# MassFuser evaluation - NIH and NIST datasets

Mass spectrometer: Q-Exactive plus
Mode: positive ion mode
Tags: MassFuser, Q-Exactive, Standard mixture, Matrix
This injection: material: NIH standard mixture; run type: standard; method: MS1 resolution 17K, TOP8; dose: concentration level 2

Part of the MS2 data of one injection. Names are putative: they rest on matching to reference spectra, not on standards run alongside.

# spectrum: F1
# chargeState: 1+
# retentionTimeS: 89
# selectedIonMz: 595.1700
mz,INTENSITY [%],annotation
71.0495,27,C4H7O+
85.0285,28,C4H5O2+
235.8861,5,
287.0544,8,C15H11O6+
303.0493,100,C15H11O7+
304.0540,6,
Assignment: Ion formula C27H31O15+; adduct and structure open. Class: Flavonoids.

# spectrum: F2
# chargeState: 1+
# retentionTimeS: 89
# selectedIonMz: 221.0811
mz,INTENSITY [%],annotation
84.9598,2,
90.9767,14,
117.0701,5,C9H9+ loss of C3H4O4
145.0649,24,C10H9O+ loss of C2H4O3
147.0810,2,C10H11O+ loss of C2H2O3
155.0599,2,
161.0594,3,C10H9O2+ loss of C2H4O2
163.0758,6,C10H11O2+ loss of C2H2O2
173.0597,22,C11H9O2+ loss of CH4O2
174.9851,3,
175.0752,2,C11H11O2+ loss of CH2O2
178.1231,2,
179.0702,2,C10H11O3+ loss of C2H2O
180.9841,2,
189.0545,8,C11H9O3+ loss of CH4O
191.0703,18,C11H11O3+ loss of CH2O
203.0700,10,C12H11O3+ loss of H2O
221.0810,100,precursor
Assignment: Ion formula C12H13O4+; adduct and structure open. Class: Tetralins.

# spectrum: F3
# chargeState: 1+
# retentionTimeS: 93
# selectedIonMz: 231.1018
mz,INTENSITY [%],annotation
72.0813,1,
84.9601,3,
101.0032,6,
131.0491,14,C9H7O+ loss of C5H8O2
154.9855,1,
159.0444,3,
161.0608,2,
189.0547,100,C11H9O3+ loss of C3H6
190.0572,7,
203.0701,7,C12H11O3+ loss of C2H4
208.9560,6,
226.9686,2,
231.1020,15,precursor
Assignment: Ion formula C14H15O3+; adduct and structure open. Class: Coumarins and derivatives.
Structure candidates for C14H14O3 [M+H]+, most likely first: 0.10 C=C(C)Cc1c(OC)ccc2ccc(=O)oc12 (in silico); 0.05 CC=CCc1c(OC)ccc2ccc(=O)oc12 (in silico); 0.85 something else

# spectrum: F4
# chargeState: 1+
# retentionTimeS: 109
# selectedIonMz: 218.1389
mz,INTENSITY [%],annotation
55.0547,3,
72.0811,100,C4H10N+ loss of C6H10O4
73.0653,4,
73.0844,2,
107.0861,2,
118.0863,33,C5H12NO2+ loss of C5H8O2
125.0962,7,C8H13O+ loss of C2H7NO3
128.9508,7,
131.9742,2,
149.9612,2,
154.9415,2,
172.1335,46,C9H18NO2+ loss of CH2O2
172.9525,11,
176.9720,16,
177.9562,7,
190.9865,3,
194.9442,19,
194.9824,6,
Assignment: Ion formula C10H20NO4+; adduct and structure open. Class: Carboxylic acids and derivatives.

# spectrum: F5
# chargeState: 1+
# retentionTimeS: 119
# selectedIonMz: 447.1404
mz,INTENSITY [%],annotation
81.0701,3,
99.0804,8,
109.1013,6,
165.0541,1,
186.0948,1,
193.0495,7,C10H9O4+
206.0808,28,C11H12NO3+
234.0764,46,C12H12NO4+
235.0793,2,
236.0914,2,C12H14NO4+
236.7796,1,
247.0483,3,
262.0708,100,C13H12NO5+ loss of C8H11NO4
263.0748,9,
303.0966,3,C15H15N2O5+ loss of C6H8O4
315.1151,1,
331.2262,3,
429.3002,3,
Assignment: Level 3: C21H22N2O9 | [M+H]+ | Trichodermamide C or isomer | COc1ccc2cc(N(C)C(=O)C3=NOC4C(O)C=CC(O)C4(O)C3)c(=O)oc2c1OC. Belongs to Phenylpropanoids and polyketides / Coumarins and derivatives.

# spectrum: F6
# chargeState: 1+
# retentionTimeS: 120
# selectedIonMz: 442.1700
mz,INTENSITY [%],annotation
81.0335,3,
85.0284,5,C4H5O2+
127.0389,4,
192.0255,3,
203.0709,14,C12H11O3+
227.0699,8,C14H11O3+
245.0809,100,C14H13O4+ loss of C6H15NO6
258.7698,4,
263.0923,5,C14H15O5+ loss of C6H13NO5
407.1343,12,
Assignment: C20H24O10, seen as [M+NH4]+. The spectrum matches Praeroside II, CC1(C)Oc2ccc3ccc(=O)oc3c2C(O)C1OC1OC(CO)C(O)C(O)C1O (MSI level 2). No standard was run, so an isomer is possible. Compound class: Phenylpropanoids and polyketides / Coumarins and derivatives.

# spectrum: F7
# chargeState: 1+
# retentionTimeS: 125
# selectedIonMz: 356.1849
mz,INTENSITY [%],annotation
90.9766,1,
144.0808,19,
145.0843,3,
150.0677,3,
151.0755,2,C9H11O2+
165.0911,19,C10H13O2+ loss of C11H13NO2
177.0785,1,
178.0867,2,
189.0764,1,
190.0859,3,C11H12NO2+ loss of C10H14O2
192.1019,100,C11H14NO2+ loss of C10H12O2
193.1054,6,
212.1284,7,
213.1314,1,
224.1286,2,
356.1847,95,precursor
Assignment: [M+H]+, C21H25NO4, COc1ccc2c(c1OC)CN1CCc3cc(OC)c(OC)cc3C1C2, Tetrahydropalmatine [level 2]. Class: Protoberberine alkaloids and derivatives.

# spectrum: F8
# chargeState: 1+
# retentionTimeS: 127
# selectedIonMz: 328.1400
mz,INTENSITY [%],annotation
83.0493,5,C5H7O+
126.0790,16,
127.0866,24,
131.0490,74,C9H7O+ loss of C6H15NO6
132.9518,4,
149.0598,100,C9H9O2+ loss of C6H13NO5
169.9375,4,
241.0483,4,
Assignment: Ion C15H22NO7+, likely [M+NH4]+ of C15H18O7; structure open. Class: Cinnamic acids and derivatives.
Structure candidates for C15H18O7 [M+NH4]+, most likely first: 0.19 1-O-trans-cinnamoyl-beta-D-glucopyranose, O=C(C=Cc1ccccc1)OC1OC(CO)C(O)C(O)C1O; 0.81 something else

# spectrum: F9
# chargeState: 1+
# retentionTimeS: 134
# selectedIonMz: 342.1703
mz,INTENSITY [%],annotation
116.8499,1,
151.0759,7,C9H11O2+ loss of C11H13NO2
165.0913,5,C10H13O2+ loss of C10H11NO2
176.0707,2,
178.0863,96,C10H12NO2+ loss of C10H12O2
179.0897,5,
206.9290,2,
224.9393,1,
285.8577,2,
303.1610,1,
327.1456,1,
342.1702,100,precursor
Assignment: Ion formula C20H24NO4+; adduct and structure open. Class: Protoberberine alkaloids and derivatives.

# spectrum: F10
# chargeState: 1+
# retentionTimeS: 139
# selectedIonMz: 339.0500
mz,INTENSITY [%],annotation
145.0286,2,C9H5O2+ loss of C9H6O5
177.0549,9,
199.0591,2,
237.0545,4,C15H9O3+ loss of C3H2O4
249.0540,3,C16H9O3+ loss of C2H2O4
251.0335,3,
253.0497,6,C15H9O4+ loss of C3H2O3
265.0490,14,C16H9O4+ loss of C2H2O3
293.0442,10,C17H9O5+ loss of CH2O2
297.8759,3,
315.8845,3,
321.0389,16,
339.0504,100,precursor
Assignment: Ion formula C18H11O7+; adduct and structure open.

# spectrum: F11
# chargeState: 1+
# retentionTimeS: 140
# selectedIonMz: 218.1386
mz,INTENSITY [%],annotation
55.0547,5,C4H7+ loss of C6H13NO4
72.0811,100,C4H10N+ loss of C6H10O4
73.0651,4,
73.0845,3,
81.0701,3,
97.1012,2,
107.0856,5,C8H11+ loss of C2H9NO4
118.0863,34,C5H12NO2+ loss of C5H8O2
125.0597,2,
125.0961,9,C8H13O+ loss of C2H7NO3
126.0995,2,
172.1333,42,C9H18NO2+ loss of CH2O2
172.9523,2,
173.1361,2,
176.9717,3,
181.1223,3,
194.9431,3,
218.1388,2,precursor
Assignment: Ion formula C10H20NO4+; adduct and structure open. Class: Carboxylic acids and derivatives.

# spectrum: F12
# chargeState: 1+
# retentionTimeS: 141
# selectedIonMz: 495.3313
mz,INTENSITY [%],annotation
83.0856,44,C6H11+
95.0492,47,C6H7O+
95.0856,46,C7H11+
111.0806,32,C7H11O+
113.0962,32,C7H13O+
121.1013,32,C9H13+
139.1119,21,C9H15O+
145.1008,43,C11H13+
159.1175,12,C12H15+
173.0962,21,C12H13O+
173.1316,19,C13H17+
179.1430,100,C12H19O+
219.1373,49,C14H19O2+
311.1999,12,
329.2115,37,
357.2054,70,
371.2217,55,
459.3114,54,C28H43O5+ loss of 2 H2O
Assignment: C28H46O7, [M+H]+: C(C(C)C(C)(C)O)C(O)C(C)(O)C1CCC2(O)C3=C(CCC12C)C1(C)CC(O)C(O)CC1C(=O)C3 or an isomer (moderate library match).

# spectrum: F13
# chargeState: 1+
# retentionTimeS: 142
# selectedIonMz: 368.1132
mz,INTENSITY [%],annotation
149.0596,2,C9H9O2+
176.0706,7,C10H10NO2+ loss of C10H8O4
189.0786,2,
190.0863,23,C11H12NO2+ (*C1c2cc3c(cc2CCN1C)OCO3)
249.0538,7,C16H9O3+ loss of C4H9NO3
261.0541,6,C17H9O3+ loss of C3H9NO3
273.1009,2,
277.0489,25,C17H9O4+ loss of C3H9NO2
278.0527,2,
279.0655,6,C17H11O4+ loss of C3H7NO2
289.0488,6,
291.0659,2,C18H11O4+ loss of C2H7NO2
307.0594,95,C18H11O5+ loss of C2H7NO
308.0632,13,
319.0604,12,C19H11O5+ loss of CH7NO
325.0703,2,C18H13O6+ loss of C2H5N
368.1130,100,precursor
Assignment: Neutral formula C20H17NO6 ([M+H]+); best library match Bicuculline, SMILES CN1CCc2cc3c(cc2C1C1OC(=O)c2c1ccc1c2OCO1)OCO3. (Phthalide isoquinolines)

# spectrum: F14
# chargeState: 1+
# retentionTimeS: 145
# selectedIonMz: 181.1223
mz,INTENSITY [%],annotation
55.0548,100,C4H7+ loss of C7H10O2
67.0546,18,C5H7+ loss of C6H10O2
69.0702,28,C5H9+ loss of C6H8O2
71.0495,21,C4H7O+ loss of C7H10O
79.0544,23,C6H7+ loss of C5H10O2
81.0700,35,C6H9+ loss of C5H8O2
83.0493,42,C5H7O+ loss of C6H10O
84.9598,22,
93.0698,34,C7H9+ loss of C4H8O2
97.1012,18,C7H13+ loss of C4H4O2
107.0856,54,C8H11+ loss of C3H6O2
111.9682,22,
125.0962,32,C8H13O+ loss of C3H4O
135.1169,17,C10H15+ loss of CH2O2
139.1118,18,C9H15O+ loss of C2H2O
158.9772,23,
176.9804,38,
181.1228,21,precursor
Assignment: Ion formula C11H17O2+; adduct and structure open.

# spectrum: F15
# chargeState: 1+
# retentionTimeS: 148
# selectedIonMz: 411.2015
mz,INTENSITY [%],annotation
93.0700,11,C7H9+
105.0701,8,C8H9+
117.0701,9,C9H9+
119.0857,22,C9H11+
131.0859,9,C10H11+
135.0805,31,C9H11O+
143.0856,69,C11H11+
145.1013,9,C11H13+
147.0805,10,C10H11O+
155.0858,12,C12H11+
157.1011,9,C12H13+
168.0932,13,C13H12+•
173.1328,13,C13H17+
183.1168,100,C14H15+
193.1001,9,
201.1277,36,C14H17O+
211.1125,21,C15H15O+
229.1226,22,C15H17O2+ loss of C6H14O6
Assignment: Level 2: C21H30O8 | [M+H]+ | C=CC1(C)CC(OC(=O)C(=C)C(O)CO)C(C(=C)C(=O)OC)C(O)C1C(=C)CO. Compound class: Prenol lipids.

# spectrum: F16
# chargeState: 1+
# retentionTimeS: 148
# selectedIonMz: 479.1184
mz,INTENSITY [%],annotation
71.0495,29,C4H7O+
85.0286,28,C4H5O2+
97.0285,2,
107.0492,4,
128.0709,2,
264.2958,2,
282.8766,2,
302.0401,3,
317.0654,96,C16H13O7+ loss of C6H10O5
317.1019,4,
318.0348,3,
318.0678,4,
333.0599,100,C16H13O8+ loss of C6H10O4
333.0972,4,C17H17O7+ loss of C5H6O5
334.0630,4,
396.8602,2,
447.3540,3,
Assignment: Ion formula C22H23O12+; adduct and structure open. Class: Flavonoids.

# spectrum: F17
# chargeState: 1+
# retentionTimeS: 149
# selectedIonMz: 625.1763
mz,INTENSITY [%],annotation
71.0494,8,C4H7O+
85.0285,17,C4H5O2+
97.0290,1,C5H5O2+
129.0549,4,C6H9O3+
301.0699,8,
302.0410,1,
317.0655,100,C16H13O7+
318.0678,12,
352.9995,1,
Assignment: isorhamnetin-3-O-rutinoside, C28H32O16, [M+H]+, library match (level 2). SMILES COc1cc(-c2oc3cc(O)cc(O)c3c(=O)c2OC2OC(COC3OC(C)C(O)C(O)C3O)C(O)C(O)C2O)ccc1O Stereochemistry is not determined. (Phenylpropanoids and polyketides / Flavonoids)

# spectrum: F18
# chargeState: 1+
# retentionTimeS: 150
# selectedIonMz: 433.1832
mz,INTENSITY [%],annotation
117.0693,2,
131.0862,4,
143.0860,18,C11H11+
145.1008,4,
155.0315,4,
157.1008,4,
168.0935,3,
171.0802,4,C12H11O+
183.1167,31,C14H15+
201.1276,14,C14H17O+
211.1120,9,C15H15O+
229.1223,5,C15H17O2+
271.0595,4,
279.1575,5,C14H24NaO4+ loss of C7H6O4
301.1404,100,C16H22NaO4+ loss of C5H8O4
302.1437,11,
368.3697,2,
433.1834,79,precursor
Assignment: Ion C21H30NaO8+, likely [M+Na]+ of C21H30O8; structure open. Class: Prenol lipids.
Structure candidates for C21H30O8 [M+Na]+, most likely first: 0.30 C=CC1(C)CC(OC(=O)C(=C)C(O)CO)C(C(=C)C(=O)OC)C(O)C1C(=C)CO; 0.08 C=C(C(=O)OC1CC(C)(OC)C2CCC(CO)=CC2C1C(=C)C(=O)O)C(O)CO; 0.62 something else

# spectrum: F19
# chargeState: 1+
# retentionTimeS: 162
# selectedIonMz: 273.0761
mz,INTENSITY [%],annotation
81.0705,4,
84.9599,6,
137.0229,28,C7H5O3+ loss of C8H8O2
147.0438,9,C9H7O2+ loss of C6H6O3
153.0181,24,C7H5O4+ loss of C8H8O
163.0390,33,C9H7O3+ loss of C6H6O2
171.0284,15,C7H7O5+ loss of C8H6
189.0542,20,C11H9O3+ loss of C4H4O2
203.0707,9,C12H11O3+ loss of C3H2O2
204.9335,6,
215.0704,5,C13H11O3+ loss of C2H2O2
217.0847,18,
227.0695,9,C14H11O3+ loss of CH2O2
232.9285,23,
245.0819,6,C14H13O4+ loss of CO
250.9387,10,
255.0632,7,
273.0753,100,precursor
Assignment: Ion C15H13O5+, likely [M+H]+ of C15H12O5; structure open.
Structure candidates for C15H12O5 [M+H]+, most likely first: 0.07 butein, O=C(C=Cc1ccc(O)c(O)c1)c1ccc(O)cc1O; 0.06 7-methoxy-8-(3-methyl-5-oxo-2H-furan-4-yl)chromen-2-one, COc1ccc2ccc(=O)oc2c1C1=C(C)COC1=O; 0.87 something else

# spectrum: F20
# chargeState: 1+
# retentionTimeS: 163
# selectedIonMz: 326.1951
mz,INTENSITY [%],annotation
59.0496,100,C3H7O+
69.0703,22,C5H9+
109.0651,6,C7H9O+
109.1013,47,C8H13+
114.0551,51,C5H8NO2+
116.9528,5,
117.0912,30,C6H13O2+
137.0603,7,C8H9O2+ loss of C9H19NO3
142.0496,6,C6H8NO3+ loss of C11H20O2
152.0715,8,C8H10NO2+ loss of C9H18O3
154.0862,6,C8H12NO2+ loss of C9H16O3
154.1228,19,C9H16NO+ loss of C8H12O4
175.1327,6,C9H19O3+ loss of C8H9NO2
180.0660,7,C9H10NO3+ loss of C8H18O2
224.1633,5,
290.1754,11,C17H24NO3+ loss of 2 H2O
308.1828,8,
326.1954,19,precursor
Assignment: Ion formula C17H28NO5+; adduct and structure open.
Structure candidates for C17H29NO6 [M+H-H2O]+, most likely first: 0.18 CCC=C(C)C(O)C(C)C(=O)NCC(=O)C(C)C(O)C(C)C(=O)O; 0.04 CCC(O)C(C)=CC(C)C(=O)NCC(=O)C(C)C(O)C(C)C(=O)O; 0.78 something else

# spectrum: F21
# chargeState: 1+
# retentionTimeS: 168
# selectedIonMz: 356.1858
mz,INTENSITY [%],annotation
90.9770,1,
119.0491,1,
150.0676,2,
151.0754,7,C9H11O2+
165.0911,14,C10H13O2+ loss of C11H13NO2
166.0940,1,
176.0705,1,C10H10NO2+ loss of C11H16O2
178.0862,13,
179.1068,2,
189.0763,1,
190.0856,2,C11H12NO2+ loss of C10H14O2
191.0938,1,
192.1019,66,C11H14NO2+ loss of C10H12O2
193.1054,4,
204.1019,1,C12H14NO2+ loss of C9H12O2
340.1539,1,C20H22NO4+ loss of CH4
341.1622,1,
356.1857,100,precursor
Assignment: Tentative: Tetrahydropalmatine (C21H25NO4, [M+H]+), COc1cc2c(cc1OC)C1Cc3ccc(OC)c(OC)c3CN1CC2, or a close isomer. Compound class: Alkaloids and derivatives / Protoberberine alkaloids and derivatives.

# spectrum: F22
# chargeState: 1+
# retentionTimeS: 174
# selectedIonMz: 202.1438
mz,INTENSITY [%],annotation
57.0703,23,C4H9+ loss of C6H11NO3
63.9711,2,
72.0811,100,C4H10N+ loss of C6H10O3
84.9601,4,
85.0649,18,C5H9O+ loss of C5H11NO2
90.9478,11,
104.0647,3,
107.9498,2,
117.8891,2,
118.0862,76,C5H12NO2+ loss of C5H8O
128.9508,16,
136.9529,3,
146.9612,4,
156.1386,4,
164.9082,3,
178.9577,5,
Assignment: Ion C10H20NO3+, likely [M+H]+ of C10H19NO3; structure open. Class: Carboxylic acids and derivatives.
Structure candidates for C10H19NO3 [M+H]+, most likely first: 0.07 3-methyl-2-(2-methylbutanoylamino)butanoic acid, CCC(C)C(=O)NC(C(=O)O)C(C)C (in silico); 0.04 CC(C)CC(=O)NC(C(=O)O)C(C)C; 0.89 something else

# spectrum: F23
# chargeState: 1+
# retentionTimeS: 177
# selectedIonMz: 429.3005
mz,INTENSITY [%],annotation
67.0548,7,C5H7+
79.0547,6,C6H7+
81.0702,67,C6H9+
95.0857,5,C7H11+
99.0804,100,C6H11O+
109.1013,98,C8H13+
109.8670,4,
232.0721,8,
249.1491,6,C15H21O3+ loss of C12H20O
316.0657,4,
331.2283,27,C21H31O3+ loss of C6H10O
365.6829,4,
429.2988,33,precursor
Assignment: Ion formula C27H41O4+; adduct and structure open.

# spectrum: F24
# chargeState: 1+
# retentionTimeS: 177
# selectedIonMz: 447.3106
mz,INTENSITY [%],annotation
67.0546,7,C5H7+
81.0701,64,C6H9+
99.0806,100,C6H11O+
107.0856,2,C8H11+
109.1013,69,C8H13+
231.1380,5,C15H19O2+
249.1483,4,C15H21O3+ loss of C12H22O2
285.1845,9,C19H25O2+ loss of C8H18O3
301.1789,10,C19H25O3+ loss of C8H18O2
302.1867,6,
303.1955,13,C19H27O3+ loss of C8H16O2
313.2164,4,C21H29O2+ loss of C6H14O3
331.2269,41,C21H31O3+ loss of C6H12O2
332.2299,5,
411.2917,8,C27H39O3+ loss of 2 H2O
429.3009,46,C27H41O4+ loss of H2O
430.3050,8,
447.3095,6,precursor
Assignment: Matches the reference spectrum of Ecdysone. Formula C27H44O6, ion [M+H-H2O]+, structure CC(C(O)CCC(C)(C)O)C1CCC2(O)C3=CC(=O)C4CC(O)C(O)CC4(C)C3CCC12C. Class: Steroids and steroid derivatives.

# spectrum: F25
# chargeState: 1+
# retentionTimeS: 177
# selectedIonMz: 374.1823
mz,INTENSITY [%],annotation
73.0226,2,
79.0546,13,C6H7+
81.0702,15,C6H9+
95.0494,4,C6H7O+
97.0289,6,C5H5O2+
105.0703,3,C8H9+
111.0806,100,C7H11O+
112.0844,2,
117.0703,4,C9H9+
137.0590,3,
145.0650,6,C10H9O+
163.0758,4,C10H11O2+
187.0757,3,C12H11O2+ loss of C5H17NO6
205.0866,15,C12H13O3+ loss of C5H15NO5
223.0974,6,C12H15O4+ loss of C5H13NO4
251.0825,3,
265.1081,4,C14H17O5+ loss of C3H11NO3
355.1277,6,
Assignment: C17H24O8, [M+NH4]+: [(E)-3-acetyloxy-7-hydroxy-6-methoxy-7-(6-oxo-2,3-dihydropyran-2-yl)hept-4-en-2-yl] acetate or an isomer (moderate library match). COC(C=CC(OC(C)=O)C(C)OC(C)=O)C(O)C1CC=CC(=O)O1. Compound class: Carboxylic acids and derivatives.

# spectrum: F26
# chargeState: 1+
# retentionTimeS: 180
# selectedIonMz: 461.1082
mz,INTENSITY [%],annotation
71.8778,2,
161.8825,3,
163.0394,14,C9H7O3+
270.0515,17,C15H10O5+•
285.0755,100,C16H13O5+ loss of C6H8O6
286.0789,11,
306.0549,2,
373.0281,3,
401.9420,2,
Assignment: Ion C22H21O11+, likely [M+H]+ of C22H20O11; structure open.

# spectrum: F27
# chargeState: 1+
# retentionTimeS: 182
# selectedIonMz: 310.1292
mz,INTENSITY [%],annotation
59.0497,11,C3H7O+
66.0006,2,
117.0912,3,
142.1162,3,
190.0632,3,
286.9250,5,
293.1017,100,C15H17O6+ loss of NH3
294.1062,11,
306.2898,3,
307.3032,3,
Assignment: Ion C15H20NO6+, likely [M+NH4]+ of C15H16O6; structure open.
Structure candidates for C15H16O6 [M+NH4]+, most likely first: 0.22 CC1(C2CCC(=O)O2)CC(=O)c2c(O)cc(CO)cc2O1; 0.07 2-methoxyethyl 2-(4-methyl-2-oxochromen-7-yl)oxyacetate, COCCOC(=O)COc1ccc2c(C)cc(=O)oc2c1; 0.71 something else

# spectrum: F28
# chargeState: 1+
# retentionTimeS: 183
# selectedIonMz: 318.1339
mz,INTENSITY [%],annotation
59.0757,7,
68.9801,6,
107.0492,7,C7H7O+
120.9586,8,
125.0600,9,C7H9O2+ loss of C10H11NO3
151.0392,11,C8H7O3+ loss of C9H13NO2
195.0285,100,C9H7O5+ loss of C8H13N
222.8983,10,
273.0754,72,C15H13O5+ loss of C2H7N
282.7538,7,
294.1032,9,
Assignment: Ion formula C17H20NO5+; adduct and structure open.

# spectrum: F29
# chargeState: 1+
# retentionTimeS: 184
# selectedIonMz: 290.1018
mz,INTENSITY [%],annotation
62.0798,2,
67.0980,2,
154.9857,2,
189.0548,13,C11H9O3+ loss of C4H7NO2
197.9115,3,
203.0710,5,C12H11O3+ loss of C3H5NO2
215.0706,3,
217.0858,19,C13H13O3+ loss of C2H3NO2
227.0699,8,C14H11O3+ loss of CH5NO2
245.0813,12,C14H13O4+ loss of CH3NO
265.0294,2,
273.0758,100,C15H13O5+ loss of NH3
274.0798,11,
Assignment: Ion C15H16NO5+, likely [M+NH4]+ of C15H12O5; structure open. Class: Coumarins and derivatives.
Structure candidates for C15H12O5 [M+NH4]+, most likely first: 0.39 7-methoxy-8-(3-methyl-5-oxo-2H-furan-4-yl)chromen-2-one, COc1ccc2ccc(=O)oc2c1C1=C(C)COC1=O; 0.18 7-methoxy-8-(4-methyl-5-oxo-2H-furan-3-yl)chromen-2-one, COc1ccc2ccc(=O)oc2c1C1=C(C)C(=O)OC1; 0.04 7-methoxy-6-(4-methyl-5-oxo-2H-furan-2-yl)chromen-2-one, COc1cc2oc(=O)ccc2cc1C1C=C(C)C(=O)O1; 0.39 something else
